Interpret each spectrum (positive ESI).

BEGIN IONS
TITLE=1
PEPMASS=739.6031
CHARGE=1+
104.109 2
145.997 2
164.006 2
182.084 2
184.073 12
186.078 2
265.309 2
350.233 2
381.297 100 C21H42NaO4+
382.300 25
383.305 3
385.233 2
558.482 2
597.470 2
599.511 3
600.502 2
601.506 4
682.473 3
END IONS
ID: Composition C42H84NaO8+; not identified further. RT = 550 s

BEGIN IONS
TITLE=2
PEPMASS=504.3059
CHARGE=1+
115.053 9
120.967 25
140.068 7 C5H11NNaO2+
148.988 9
184.069 6
195.007 22
196.015 8
248.884 7
341.304 55 C21H41O3+ (C2H7NNaO4P lost)
342.309 14
367.314 6
381.295 8 C21H42NaO4+ (C2H6NO3P lost)
382.296 6
443.251 24 C21H41NaO6P+ (C2H7NO lost)
444.248 12 C20H40NNaO6P+ (C3H8O lost)
461.264 100 C21H43NaO7P+ (C2H5N lost)
462.269 32
463.266 6
END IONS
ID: Composition C23H48NNaO7P+; not identified further. Class: Glycerophospholipids. RT = 443 s

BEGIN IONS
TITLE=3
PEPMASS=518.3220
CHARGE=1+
63.029 5
104.109 52
105.108 7
124.124 5
146.982 42 C2H5NaO4P+
162.054 7 C9H8NO2+
176.997 10
184.072 6
196.977 6
298.953 6
313.273 34 C19H37O3+
314.275 20
386.118 6
416.214 5
459.247 100 C21H41NaO7P+ (C3H9N lost)
460.252 24
461.248 13
518.314 9
END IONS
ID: [M+Na]+ of LPC 16:0, C24H50NO7P. RT = 405 s

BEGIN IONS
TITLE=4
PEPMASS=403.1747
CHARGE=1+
91.055 11 C7H7+
93.072 10
105.072 12
111.050 9
119.050 100 C8H7O+
120.054 14
121.065 7 C8H9O+
133.010 11
140.085 9
164.929 7
188.956 7
223.099 9
309.104 8
324.218 9
344.900 6
356.195 6
375.689 8
382.225 8
END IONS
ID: Composition C22H27O7+; not identified further. RT = 329 s

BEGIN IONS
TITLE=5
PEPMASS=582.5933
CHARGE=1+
176.969 11
183.071 11
222.853 14
263.164 11
268.303 11
277.206 11
281.301 25
282.280 100 C18H36NO+
284.298 15
299.306 53 C18H39N2O+
300.312 26
341.194 12
371.166 13
442.216 12
452.225 12
519.526 11 C34H67N2O+ (C2H9NO lost)
537.549 12
538.578 11
END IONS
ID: Composition C36H76N3O2+; not identified further. Another ion of the same compound would help confirm this. RT = 629 s

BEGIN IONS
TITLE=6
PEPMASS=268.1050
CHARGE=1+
97.045 10
97.086 9
108.087 9
110.036 15 C4H4N3O+ (C6H10N2O3 lost)
110.082 9
111.043 9 C6H7O2+ (C4H7N5O2 lost)
135.028 12
136.063 100
137.045 28 C5H5N4O+ (C5H9NO3 lost)
137.069 13
137.110 9
141.066 11 C6H9N2O2+ (C4H5N3O2 lost)
152.058 30
153.042 14
163.098 9 C8H11N4+ (C2H3NO4 lost)
183.152 12
211.108 14
212.115 14 C8H14N5O2+ (C2O2 lost)
END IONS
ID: C10H14N5O4+; most likely C10H13N5O4 as [M+H]+. No structure assigned. RT = 20 s.
Possible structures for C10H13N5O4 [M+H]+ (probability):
Adenosine, Nc1ncnc2c1ncn2C1OC(CO)C(O)C1O (46%)
2'-Deoxyguanosine, N=c1nc(O)c2ncn(C3CC(O)C(CO)O3)c2[nH]1 (4%)
not listed (50%)

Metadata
Organism listed for the study: Homo sapiens
Instrument: maXis
Preparation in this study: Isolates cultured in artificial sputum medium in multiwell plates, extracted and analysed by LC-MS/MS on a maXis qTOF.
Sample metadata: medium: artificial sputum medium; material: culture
Project: CF Strains ASM Media
